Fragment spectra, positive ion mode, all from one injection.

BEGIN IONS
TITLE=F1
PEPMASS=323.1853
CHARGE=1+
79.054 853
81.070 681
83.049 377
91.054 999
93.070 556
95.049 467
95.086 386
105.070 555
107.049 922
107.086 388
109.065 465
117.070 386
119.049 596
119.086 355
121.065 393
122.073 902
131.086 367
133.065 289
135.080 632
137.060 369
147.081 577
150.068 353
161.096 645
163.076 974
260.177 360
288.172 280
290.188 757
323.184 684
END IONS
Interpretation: Ion C18H27O5+, likely [M+H]+ of C18H26O5; structure open. Confidence 0.73. Retention time: 10.2 min.
Annotated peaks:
- 79.054 C6H7+
- 81.070 C6H9+
- 83.049 C5H7O+
- 91.054 C7H7+
- 93.070 C7H9+
- 95.049 C6H7O+
- 95.086 C7H11+
- 105.070 C8H9+
- 107.049 C7H7O+
- 107.086 C8H11+
- 109.065 C7H9O+
- 117.070 C9H9+
- 119.049 C8H7O+
- 119.086 C9H11+
- 121.065 C8H9O+
- 122.073 C8H10O+•
- 131.086 C10H11+ (C8H16O5 lost)
- 133.065 C9H9O+ (C9H18O4 lost)
- 135.080 C9H11O+ (C9H16O4 lost)
- 137.060 C8H9O2+ (C10H18O3 lost)
- 147.081 C10H11O+ (C8H16O4 lost)
- 150.068 C9H10O2+•
- 161.096 C11H13O+ (C7H14O4 lost)
- 163.076 C10H11O2+ (C8H16O3 lost)
- 260.177 C17H24O2+•
- 288.172 C18H24O3+•
- 323.184 C18H27O5+ precursor

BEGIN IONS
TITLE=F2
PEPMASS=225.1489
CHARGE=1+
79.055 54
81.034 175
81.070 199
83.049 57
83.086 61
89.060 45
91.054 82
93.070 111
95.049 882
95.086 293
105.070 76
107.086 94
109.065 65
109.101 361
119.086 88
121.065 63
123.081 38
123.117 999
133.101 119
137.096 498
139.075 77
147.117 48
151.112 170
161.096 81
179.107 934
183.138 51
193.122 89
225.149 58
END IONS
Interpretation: The ion is C13H21O3+. Confidence 1.00. Retention time: 10.2 min.
Annotated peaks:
- 79.055 C6H7+ (C7H14O3 lost)
- 81.034 C5H5O+ (C8H16O2 lost)
- 81.070 C6H9+ (C7H12O3 lost)
- 83.049 C5H7O+ (C8H14O2 lost)
- 83.086 C6H11+ (C7H10O3 lost)
- 91.054 C7H7+ (C6H14O3 lost)
- 93.070 C7H9+ (C6H12O3 lost)
- 95.049 C6H7O+ (C7H14O2 lost)
- 95.086 C7H11+ (C6H10O3 lost)
- 105.070 C8H9+ (C5H12O3 lost)
- 107.086 C8H11+ (C5H10O3 lost)
- 109.065 C7H9O+ (C6H12O2 lost)
- 109.101 C8H13+ (C5H8O3 lost)
- 119.086 C9H11+ (C4H10O3 lost)
- 121.065 C8H9O+ (C5H12O2 lost)
- 123.117 C9H15+ (C4H6O3 lost)
- 137.096 C9H13O+ (C4H8O2 lost)
- 139.075 C8H11O2+ (C5H10O lost)
- 147.117 C11H15+ (C2H6O3 lost)
- 151.112 C10H15O+ (C3H6O2 lost)
- 161.096 C11H13O+ (C2H8O2 lost)
- 179.107 C11H15O2+ (C2H6O lost)
- 183.138 C11H19O2+ (C2H2O lost)
- 193.122 C12H17O2+ (CH4O lost)
- 225.149 C13H21O3+ precursor

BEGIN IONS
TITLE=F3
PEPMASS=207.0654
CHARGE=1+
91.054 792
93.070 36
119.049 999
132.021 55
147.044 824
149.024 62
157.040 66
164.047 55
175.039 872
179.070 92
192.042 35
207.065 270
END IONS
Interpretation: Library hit: Sinapic acid; C11H12O5; [M+H-H2O]+; COc1cc(C=CC(=O)O)cc(OC)c1O. Belongs to Phenylpropanoids and polyketides > Cinnamic acids and derivatives. Retention time: 10.2 min.
Annotated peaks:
- 91.054 C7H7+ benzyl/tropylium
- 119.049 C8H7O+ (C3H4O3 lost)
- 147.044 C9H7O2+ coumaroyl acylium
- 149.024 C8H5O3+ (C3H6O lost)
- 175.039 C10H7O3+ (CH4O lost)
- 179.070 C10H11O3+ (CO lost)
- 207.065 C11H11O4+ precursor

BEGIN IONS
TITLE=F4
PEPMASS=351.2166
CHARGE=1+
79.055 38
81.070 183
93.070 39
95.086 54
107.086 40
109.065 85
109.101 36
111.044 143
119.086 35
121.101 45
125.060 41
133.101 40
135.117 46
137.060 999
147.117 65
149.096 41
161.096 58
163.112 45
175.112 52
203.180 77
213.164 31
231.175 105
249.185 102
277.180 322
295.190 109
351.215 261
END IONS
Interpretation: The ion is C20H31O5+. Confidence 0.99. Retention time: 10.1 min.
Annotated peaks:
- 81.070 C6H9+
- 95.086 C7H11+
- 107.086 C8H11+
- 109.065 C7H9O+
- 111.044 C6H7O2+
- 125.060 C7H9O2+
- 135.117 C10H15+
- 137.060 C8H9O2+
- 147.117 C11H15+
- 149.096 C10H13O+
- 161.096 C11H13O+ (C9H18O4 lost)
- 163.112 C11H15O+ (C9H16O4 lost)
- 175.112 C12H15O+ (C8H16O4 lost)
- 203.180 C15H23+ (C5H8O5 lost)
- 231.175 C16H23O+ (C4H8O4 lost)
- 249.185 C16H25O2+ (C4H6O3 lost)
- 277.180 C17H25O3+ (C3H6O2 lost)
- 295.190 C17H27O4+ (C3H4O lost)
- 351.215 C20H31O5+ precursor

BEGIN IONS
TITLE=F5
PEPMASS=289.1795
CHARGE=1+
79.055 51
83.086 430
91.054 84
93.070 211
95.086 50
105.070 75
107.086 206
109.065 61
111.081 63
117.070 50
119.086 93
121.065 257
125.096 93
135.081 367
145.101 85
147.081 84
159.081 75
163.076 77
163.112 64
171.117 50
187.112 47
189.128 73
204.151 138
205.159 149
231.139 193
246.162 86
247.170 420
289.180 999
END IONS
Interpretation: The ion is C18H25O3+. Confidence 1.00. Retention time: 10.1 min.
Annotated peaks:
- 79.055 C6H7+
- 83.086 C6H11+
- 91.054 C7H7+ (C11H18O3 lost)
- 93.070 C7H9+ (C11H16O3 lost)
- 95.086 C7H11+ (C11H14O3 lost)
- 105.070 C8H9+ (C10H16O3 lost)
- 107.086 C8H11+ (C10H14O3 lost)
- 109.065 C7H9O+ (C11H16O2 lost)
- 111.081 C7H11O+ (C11H14O2 lost)
- 117.070 C9H9+ (C9H16O3 lost)
- 119.086 C9H11+ (C9H14O3 lost)
- 121.065 C8H9O+ (C10H16O2 lost)
- 125.096 C8H13O+ (C10H12O2 lost)
- 135.081 C9H11O+ (C9H14O2 lost)
- 145.101 C11H13+ (C7H12O3 lost)
- 147.081 C10H11O+ (C8H14O2 lost)
- 159.081 C11H11O+ (C7H14O2 lost)
- 163.076 C10H11O2+ (C8H14O lost)
- 163.112 C11H15O+ (C7H10O2 lost)
- 171.117 C13H15+ (C5H10O3 lost)
- 187.112 C13H15O+ (C5H10O2 lost)
- 189.128 C13H17O+ (C5H8O2 lost)
- 204.151 C14H20O+•
- 205.159 C14H21O+ (C4H4O2 lost)
- 231.139 C15H19O2+ (C3H6O lost)
- 246.162 C16H22O2+•
- 247.170 C16H23O2+ (C2H2O lost)
- 289.180 C18H25O3+ precursor

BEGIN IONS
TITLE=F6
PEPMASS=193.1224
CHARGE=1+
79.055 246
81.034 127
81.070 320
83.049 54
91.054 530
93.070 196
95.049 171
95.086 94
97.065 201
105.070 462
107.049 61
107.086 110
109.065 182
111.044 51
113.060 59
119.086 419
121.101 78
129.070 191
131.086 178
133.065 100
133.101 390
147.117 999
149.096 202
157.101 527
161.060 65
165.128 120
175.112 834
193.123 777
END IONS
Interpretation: The ion is C12H17O2+. Confidence 1.00. Retention time: 10.1 min.
Annotated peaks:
- 79.055 C6H7+ (C6H10O2 lost)
- 81.034 C5H5O+ (C7H12O lost)
- 81.070 C6H9+ (C6H8O2 lost)
- 83.049 C5H7O+ (C7H10O lost)
- 91.054 C7H7+ (C5H10O2 lost)
- 93.070 C7H9+ (C5H8O2 lost)
- 95.049 C6H7O+ (C6H10O lost)
- 95.086 C7H11+ (C5H6O2 lost)
- 97.065 C6H9O+ (C6H8O lost)
- 105.070 C8H9+ (C4H8O2 lost)
- 107.049 C7H7O+ (C5H10O lost)
- 107.086 C8H11+ (C4H6O2 lost)
- 109.065 C7H9O+ (C5H8O lost)
- 111.044 C6H7O2+ (C6H10 lost)
- 113.060 C6H9O2+ (C6H8 lost)
- 119.086 C9H11+ (C3H6O2 lost)
- 129.070 C10H9+ (C2H8O2 lost)
- 131.086 C10H11+ (C2H6O2 lost)
- 133.065 C9H9O+ (C3H8O lost)
- 147.117 C11H15+ (CH2O2 lost)
- 149.096 C10H13O+ (C2H4O lost)
- 157.101 C12H13+ (2 H2O lost)
- 165.128 C11H17O+ (CO lost)
- 175.112 C12H15O+ (H2O lost)
- 193.123 C12H17O2+ precursor

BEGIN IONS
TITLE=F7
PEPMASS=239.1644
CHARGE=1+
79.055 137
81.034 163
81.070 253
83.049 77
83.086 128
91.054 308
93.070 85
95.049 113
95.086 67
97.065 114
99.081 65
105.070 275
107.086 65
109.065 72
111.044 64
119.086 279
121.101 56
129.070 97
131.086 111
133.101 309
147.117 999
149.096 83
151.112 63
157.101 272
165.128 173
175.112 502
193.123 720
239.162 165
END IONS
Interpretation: The ion is C14H23O3+. Class: Fatty Acyls. Confidence 0.99. Retention time: 10.1 min.
Annotated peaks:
- 79.055 C6H7+ (C8H16O3 lost)
- 81.034 C5H5O+ (C9H18O2 lost)
- 81.070 C6H9+ (C8H14O3 lost)
- 83.049 C5H7O+ (C9H16O2 lost)
- 83.086 C6H11+ (C8H12O3 lost)
- 91.054 C7H7+ (C7H16O3 lost)
- 93.070 C7H9+ (C7H14O3 lost)
- 95.049 C6H7O+ (C8H16O2 lost)
- 95.086 C7H11+ (C7H12O3 lost)
- 97.065 C6H9O+ (C8H14O2 lost)
- 99.081 C6H11O+ (C8H12O2 lost)
- 105.070 C8H9+ (C6H14O3 lost)
- 107.086 C8H11+ (C6H12O3 lost)
- 109.065 C7H9O+ (C7H14O2 lost)
- 111.044 C6H7O2+ (C8H16O lost)
- 119.086 C9H11+ (C5H12O3 lost)
- 129.070 C10H9+ (C4H14O3 lost)
- 131.086 C10H11+ (C4H12O3 lost)
- 147.117 C11H15+ (C3H8O3 lost)
- 149.096 C10H13O+ (C4H10O2 lost)
- 151.112 C10H15O+ (C4H8O2 lost)
- 157.101 C12H13+ (C2H10O3 lost)
- 165.128 C11H17O+ (C3H6O2 lost)
- 175.112 C12H15O+ (C2H8O2 lost)
- 193.123 C12H17O2+ (C2H6O lost)
- 239.162 C14H23O3+ precursor

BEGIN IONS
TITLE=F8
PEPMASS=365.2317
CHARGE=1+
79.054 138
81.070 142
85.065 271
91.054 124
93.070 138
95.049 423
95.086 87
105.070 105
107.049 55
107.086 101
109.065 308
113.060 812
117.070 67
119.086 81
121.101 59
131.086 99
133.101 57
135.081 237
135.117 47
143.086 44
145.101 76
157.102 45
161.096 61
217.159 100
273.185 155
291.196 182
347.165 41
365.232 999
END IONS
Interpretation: The ion is C21H33O5+. Confidence 0.99. Retention time: 10.1 min.
Annotated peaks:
- 79.054 C6H7+
- 81.070 C6H9+
- 85.065 C5H9O+
- 91.054 C7H7+
- 93.070 C7H9+
- 95.049 C6H7O+
- 95.086 C7H11+
- 105.070 C8H9+
- 107.049 C7H7O+
- 107.086 C8H11+
- 109.065 C7H9O+
- 113.060 C6H9O2+
- 117.070 C9H9+
- 119.086 C9H11+
- 131.086 C10H11+
- 135.081 C9H11O+
- 135.117 C10H15+
- 143.086 C11H11+
- 145.101 C11H13+
- 157.102 C12H13+
- 161.096 C11H13O+
- 217.159 C15H21O+ (C6H12O4 lost)
- 273.185 C18H25O2+ (C3H8O3 lost)
- 291.196 C18H27O3+ (C3H6O2 lost)
- 365.232 C21H33O5+ precursor

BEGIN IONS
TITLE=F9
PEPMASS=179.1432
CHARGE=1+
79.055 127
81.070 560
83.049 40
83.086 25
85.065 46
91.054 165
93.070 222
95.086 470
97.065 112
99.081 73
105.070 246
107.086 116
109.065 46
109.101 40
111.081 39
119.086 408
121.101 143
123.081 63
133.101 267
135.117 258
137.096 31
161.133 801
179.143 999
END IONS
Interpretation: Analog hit: 10-Hydroxydecanoic acid | O=C(O)CCCCCCCCCO | [M+H-2H2O]+ | delta +26.0157 | +C2H2. Ion formula C12H19O+. Reads as C2H2 more (two carbons and a double bond). The link is tentative. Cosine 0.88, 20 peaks. Retention time: 10.1 min.
Annotated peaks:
- 79.055 C6H7+ (C6H12O lost)
- 81.070 C6H9+ (C6H10O lost)
- 83.049 C5H7O+ (C7H12 lost)
- 83.086 C6H11+ (C6H8O lost)
- 85.065 C5H9O+ (C7H10 lost)
- 91.054 C7H7+ (C5H12O lost)
- 93.070 C7H9+ (C5H10O lost)
- 95.086 C7H11+ (C5H8O lost)
- 97.065 C6H9O+ (C6H10 lost)
- 105.070 C8H9+ (C4H10O lost)
- 107.086 C8H11+ (C4H8O lost)
- 109.065 C7H9O+ (C5H10 lost)
- 109.101 C8H13+ (C4H6O lost)
- 111.081 C7H11O+ (C5H8 lost)
- 119.086 C9H11+ (C3H8O lost)
- 123.081 C8H11O+ (C4H8 lost)
- 135.117 C10H15+ (C2H4O lost)
- 137.096 C9H13O+ (C3H6 lost)
- 161.133 C12H17+ (H2O lost)
- 179.143 C12H19O+ precursor

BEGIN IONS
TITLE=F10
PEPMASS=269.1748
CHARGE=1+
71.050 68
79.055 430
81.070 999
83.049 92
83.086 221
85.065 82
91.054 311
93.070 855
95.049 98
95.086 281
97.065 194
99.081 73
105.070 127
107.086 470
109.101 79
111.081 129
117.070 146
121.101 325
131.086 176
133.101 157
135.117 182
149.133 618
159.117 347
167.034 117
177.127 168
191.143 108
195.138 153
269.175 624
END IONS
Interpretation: The ion is C15H25O4+. Confidence 1.00. Retention time: 10.1 min.
Annotated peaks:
- 71.050 C4H7O+ (C11H18O3 lost)
- 79.055 C6H7+ (C9H18O4 lost)
- 81.070 C6H9+ (C9H16O4 lost)
- 83.049 C5H7O+ (C10H18O3 lost)
- 83.086 C6H11+ (C9H14O4 lost)
- 85.065 C5H9O+ (C10H16O3 lost)
- 91.054 C7H7+ (C8H18O4 lost)
- 93.070 C7H9+ (C8H16O4 lost)
- 95.049 C6H7O+ (C9H18O3 lost)
- 95.086 C7H11+ (C8H14O4 lost)
- 97.065 C6H9O+ (C9H16O3 lost)
- 99.081 C6H11O+ (C9H14O3 lost)
- 105.070 C8H9+ (C7H16O4 lost)
- 107.086 C8H11+ (C7H14O4 lost)
- 109.101 C8H13+ (C7H12O4 lost)
- 111.081 C7H11O+ (C8H14O3 lost)
- 117.070 C9H9+ (C6H16O4 lost)
- 131.086 C10H11+ (C5H14O4 lost)
- 135.117 C10H15+ (C5H10O4 lost)
- 149.133 C11H17+ (C4H8O4 lost)
- 159.117 C12H15+ (C3H10O4 lost)
- 177.127 C12H17O+ (C3H8O3 lost)
- 191.143 C13H19O+ (C2H6O3 lost)
- 195.138 C12H19O2+ (C3H6O2 lost)
- 269.175 C15H25O4+ precursor

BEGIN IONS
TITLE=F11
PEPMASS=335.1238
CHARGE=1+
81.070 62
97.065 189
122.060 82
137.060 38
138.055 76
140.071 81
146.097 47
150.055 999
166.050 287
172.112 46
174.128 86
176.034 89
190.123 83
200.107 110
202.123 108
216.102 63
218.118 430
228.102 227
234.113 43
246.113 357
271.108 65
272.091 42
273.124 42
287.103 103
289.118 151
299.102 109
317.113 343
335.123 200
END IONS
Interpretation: The ion is C16H19N2O6+. Confidence 0.93. Retention time: 10.1 min.
Annotated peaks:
- 81.070 C6H9+
- 97.065 C6H9O+
- 122.060 C7H8NO+
- 138.055 C7H8NO2+ (C9H11NO4 lost)
- 140.071 C7H10NO2+ (C9H9NO4 lost)
- 146.097 C10H12N+ (C6H7NO6 lost)
- 150.055 C8H8NO2+ (C8H11NO4 lost)
- 166.050 C8H8NO3+ (C8H11NO3 lost)
- 172.112 C12H14N+ (C4H5NO6 lost)
- 174.128 C12H16N+ (C4H3NO6 lost)
- 176.034 C9H6NO3+ (C7H13NO3 lost)
- 190.123 C12H16NO+ (C4H3NO5 lost)
- 200.107 C13H14NO+ (C3H5NO5 lost)
- 202.123 C13H16NO+ (C3H3NO5 lost)
- 216.102 C13H14NO2+ (C3H5NO4 lost)
- 218.118 C13H16NO2+ (C3H3NO4 lost)
- 228.102 C14H14NO2+ (C2H5NO4 lost)
- 234.113 C13H16NO3+ (C3H3NO3 lost)
- 246.113 C14H16NO3+ (C2H3NO3 lost)
- 271.108 C15H15N2O3+ (CH2O2 + H2O lost)
- 273.124 C15H17N2O3+ (CH2O3 lost)
- 287.103 C15H15N2O4+ (CH4O2 lost)
- 289.118 C15H17N2O4+ (CH2O2 lost)
- 299.102 C16H15N2O4+ (2 H2O lost)
- 317.113 C16H17N2O5+ (H2O lost)
- 335.123 C16H19N2O6+ precursor

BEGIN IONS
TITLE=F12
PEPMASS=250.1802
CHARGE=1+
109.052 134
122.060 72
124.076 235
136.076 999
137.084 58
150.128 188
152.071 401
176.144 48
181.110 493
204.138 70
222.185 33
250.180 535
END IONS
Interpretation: The ion is C15H24NO2+. Confidence 0.99. Retention time: 10.2 min.
Annotated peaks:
- 109.052 C6H7NO+•
- 122.060 C7H8NO+ (C8H16O lost)
- 124.076 C7H10NO+ (C8H14O lost)
- 136.076 C8H10NO+ (C7H14O lost)
- 150.128 C10H16N+ (C5H8O2 lost)
- 152.071 C8H10NO2+ (C7H14 lost)
- 176.144 C12H18N+ (C3H6O2 lost)
- 181.110 C10H15NO2+•
- 204.138 C13H18NO+ (C2H6O lost)
- 250.180 C15H24NO2+ precursor

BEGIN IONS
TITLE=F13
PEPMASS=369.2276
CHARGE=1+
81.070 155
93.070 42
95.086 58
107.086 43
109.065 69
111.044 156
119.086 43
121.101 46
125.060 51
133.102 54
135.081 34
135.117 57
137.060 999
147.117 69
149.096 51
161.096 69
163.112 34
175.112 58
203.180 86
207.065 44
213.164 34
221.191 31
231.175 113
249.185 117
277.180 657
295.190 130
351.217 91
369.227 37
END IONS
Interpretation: The ion is C20H33O6+. Confidence 0.92. Retention time: 10.1 min.
Annotated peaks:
- 81.070 C6H9+
- 93.070 C7H9+
- 95.086 C7H11+
- 107.086 C8H11+
- 109.065 C7H9O+
- 111.044 C6H7O2+
- 119.086 C9H11+
- 125.060 C7H9O2+
- 135.117 C10H15+
- 137.060 C8H9O2+
- 147.117 C11H15+
- 149.096 C10H13O+
- 161.096 C11H13O+
- 175.112 C12H15O+ (C8H18O5 lost)
- 203.180 C15H23+ (C5H10O6 lost)
- 231.175 C16H23O+ (C4H10O5 lost)
- 249.185 C16H25O2+ (C4H8O4 lost)
- 277.180 C17H25O3+ (C3H8O3 lost)
- 295.190 C17H27O4+ (C3H6O2 lost)
- 351.217 C20H31O5+ (H2O lost)
- 369.227 C20H33O6+ precursor

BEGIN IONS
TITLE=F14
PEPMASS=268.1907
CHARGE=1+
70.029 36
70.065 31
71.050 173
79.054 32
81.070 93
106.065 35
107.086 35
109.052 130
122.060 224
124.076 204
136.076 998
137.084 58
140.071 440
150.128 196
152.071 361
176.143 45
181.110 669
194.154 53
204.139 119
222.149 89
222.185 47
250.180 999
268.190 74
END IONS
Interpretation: Ion C15H26NO3+, likely [M+H]+ of C15H25NO3; structure open. Confidence 0.96. Retention time: 10.2 min.
Annotated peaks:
- 71.050 C4H7O+ (C11H19NO2 lost)
- 81.070 C6H9+ (C9H17NO3 lost)
- 109.052 C6H7NO+•
- 122.060 C7H8NO+ (C8H18O2 lost)
- 124.076 C7H10NO+ (C8H16O2 lost)
- 136.076 C8H10NO+ (C7H16O2 lost)
- 140.071 C7H10NO2+ (C8H16O lost)
- 150.128 C10H16N+ (C5H10O3 lost)
- 152.071 C8H10NO2+ (C7H16O lost)
- 176.143 C12H18N+ (C3H8O3 lost)
- 181.110 C10H15NO2+•
- 194.154 C12H20NO+ (C3H6O2 lost)
- 204.139 C13H18NO+ (C2H8O2 lost)
- 222.149 C13H20NO2+ (C2H6O lost)
- 222.185 C14H24NO+ (CH2O2 lost)
- 250.180 C15H24NO2+ (H2O lost)
- 268.190 C15H26NO3+ precursor

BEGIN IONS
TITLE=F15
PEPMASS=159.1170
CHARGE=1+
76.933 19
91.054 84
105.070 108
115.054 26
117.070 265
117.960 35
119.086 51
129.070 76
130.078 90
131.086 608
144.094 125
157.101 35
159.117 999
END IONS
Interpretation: The ion is C12H15+. May be an in-source fragment. Confidence 0.99. Retention time: 10.1 min.
Annotated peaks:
- 91.054 C7H7+ (C5H8 lost)
- 105.070 C8H9+ (C4H6 lost)
- 115.054 C9H7+ (C3H8 lost)
- 117.070 C9H9+ (C3H6 lost)
- 119.086 C9H11+ (C3H4 lost)
- 129.070 C10H9+ (C2H6 lost)
- 130.078 C10H10+•
- 131.086 C10H11+ (C2H4 lost)
- 144.094 C11H12+•
- 159.117 C12H15+ precursor

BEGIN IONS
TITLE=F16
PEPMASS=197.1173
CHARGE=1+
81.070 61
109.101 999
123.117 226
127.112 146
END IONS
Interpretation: The ion is C11H17O3+. Confidence 0.99. Retention time: 10.2 min.
Annotated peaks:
- 81.070 C6H9+ (C5H8O3 lost)
- 109.101 C8H13+ (C3H4O3 lost)
- 123.117 C9H15+ (C2H2O3 lost)
- 127.112 C8H15O+ (C3H2O2 lost)

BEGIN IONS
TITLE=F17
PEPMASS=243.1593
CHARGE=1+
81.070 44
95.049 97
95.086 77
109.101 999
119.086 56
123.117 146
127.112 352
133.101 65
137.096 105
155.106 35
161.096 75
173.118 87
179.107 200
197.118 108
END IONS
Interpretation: Ion C13H23O4+, likely [M+H]+ of C13H22O4; structure open. Confidence 0.99. Retention time: 10.2 min.
Chance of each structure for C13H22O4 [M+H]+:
- CCOC(=O)CC12OC(CCC1C)C(C)(C)O2 (0.05)
- ethyl 3-methyl-2-(6-oxoheptyl)oxirane-2-carboxylate, CCOC(=O)C1(CCCCCC(C)=O)OC1C (0.03)
- not listed (0.92)
Annotated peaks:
- 81.070 C6H9+ (C7H14O4 lost)
- 95.049 C6H7O+ (C7H16O3 lost)
- 95.086 C7H11+ (C6H12O4 lost)
- 109.101 C8H13+ (C5H10O4 lost)
- 119.086 C9H11+ (C4H12O4 lost)
- 123.117 C9H15+ (C4H8O4 lost)
- 127.112 C8H15O+ (C5H8O3 lost)
- 137.096 C9H13O+ (C4H10O3 lost)
- 161.096 C11H13O+ (C2H10O3 lost)
- 173.118 C9H17O3+ (C4H6O lost)
- 179.107 C11H15O2+ (C2H8O2 lost)
- 197.118 C11H17O3+ (C2H6O lost)

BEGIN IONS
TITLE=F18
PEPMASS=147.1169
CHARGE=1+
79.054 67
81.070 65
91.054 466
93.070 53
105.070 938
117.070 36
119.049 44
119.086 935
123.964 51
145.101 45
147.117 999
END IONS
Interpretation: The ion is C11H15+. Confidence 1.00. Retention time: 10.1 min.
Annotated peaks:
- 79.054 C6H7+ (C5H8 lost)
- 81.070 C6H9+ (C5H6 lost)
- 91.054 C7H7+ (C4H8 lost)
- 93.070 C7H9+ (C4H6 lost)
- 105.070 C8H9+ (C3H6 lost)
- 119.086 C9H11+ (C2H4 lost)
- 147.117 C11H15+ precursor

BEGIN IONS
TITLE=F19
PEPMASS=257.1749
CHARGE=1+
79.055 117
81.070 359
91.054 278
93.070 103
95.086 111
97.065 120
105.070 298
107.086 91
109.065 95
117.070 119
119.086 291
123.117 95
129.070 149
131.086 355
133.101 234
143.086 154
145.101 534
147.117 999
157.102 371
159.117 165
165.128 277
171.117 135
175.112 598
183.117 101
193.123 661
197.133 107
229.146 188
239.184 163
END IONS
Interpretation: The ion is C14H25O4+. Class: Fatty Acyls. Confidence 1.00. Retention time: 10.1 min.
Annotated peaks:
- 79.055 C6H7+ (C8H18O4 lost)
- 81.070 C6H9+ (C8H16O4 lost)
- 91.054 C7H7+ (C7H18O4 lost)
- 93.070 C7H9+ (C7H16O4 lost)
- 95.086 C7H11+ (C7H14O4 lost)
- 97.065 C6H9O+ (C8H16O3 lost)
- 105.070 C8H9+ (C6H16O4 lost)
- 107.086 C8H11+ (C6H14O4 lost)
- 109.065 C7H9O+ (C7H16O3 lost)
- 117.070 C9H9+ (C5H16O4 lost)
- 119.086 C9H11+ (C5H14O4 lost)
- 123.117 C9H15+ (C5H10O4 lost)
- 129.070 C10H9+ (C4H16O4 lost)
- 131.086 C10H11+ (C4H14O4 lost)
- 143.086 C11H11+ (C3H14O4 lost)
- 145.101 C11H13+ (C3H12O4 lost)
- 147.117 C11H15+ (C3H10O4 lost)
- 157.102 C12H13+ (C2H12O4 lost)
- 159.117 C12H15+ (C2H10O4 lost)
- 165.128 C11H17O+ (C3H8O3 lost)
- 171.117 C13H15+ (CH10O4 lost)
- 175.112 C12H15O+ (C2H10O3 lost)
- 193.123 C12H17O2+ (C2H8O2 lost)

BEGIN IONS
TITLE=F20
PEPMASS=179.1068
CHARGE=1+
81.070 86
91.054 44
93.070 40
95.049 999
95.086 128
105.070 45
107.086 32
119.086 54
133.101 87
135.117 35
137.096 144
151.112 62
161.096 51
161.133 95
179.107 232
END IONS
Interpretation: The ion is C11H15O2+. Confidence 1.00. Co-elutes with F17, which gives this ion as a fragment: possibly formed in the source. Retention time: 10.2 min.
Annotated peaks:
- 81.070 C6H9+ (C5H6O2 lost)
- 91.054 C7H7+ (C4H8O2 lost)
- 95.049 C6H7O+ (C5H8O lost)
- 95.086 C7H11+ (C4H4O2 lost)
- 105.070 C8H9+ (C3H6O2 lost)
- 119.086 C9H11+ (C2H4O2 lost)
- 137.096 C9H13O+ (C2H2O lost)
- 151.112 C10H15O+ (CO lost)
- 161.096 C11H13O+ (H2O lost)
- 179.107 C11H15O2+ precursor

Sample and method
Species named by the depositors: Solanum lycopersicum
MS platform: Q Exactive
Extract: methanol-water (1:1)
Method: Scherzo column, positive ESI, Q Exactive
Material: soil
Dataset: Tomato Endophyte Positive Mode
Accession: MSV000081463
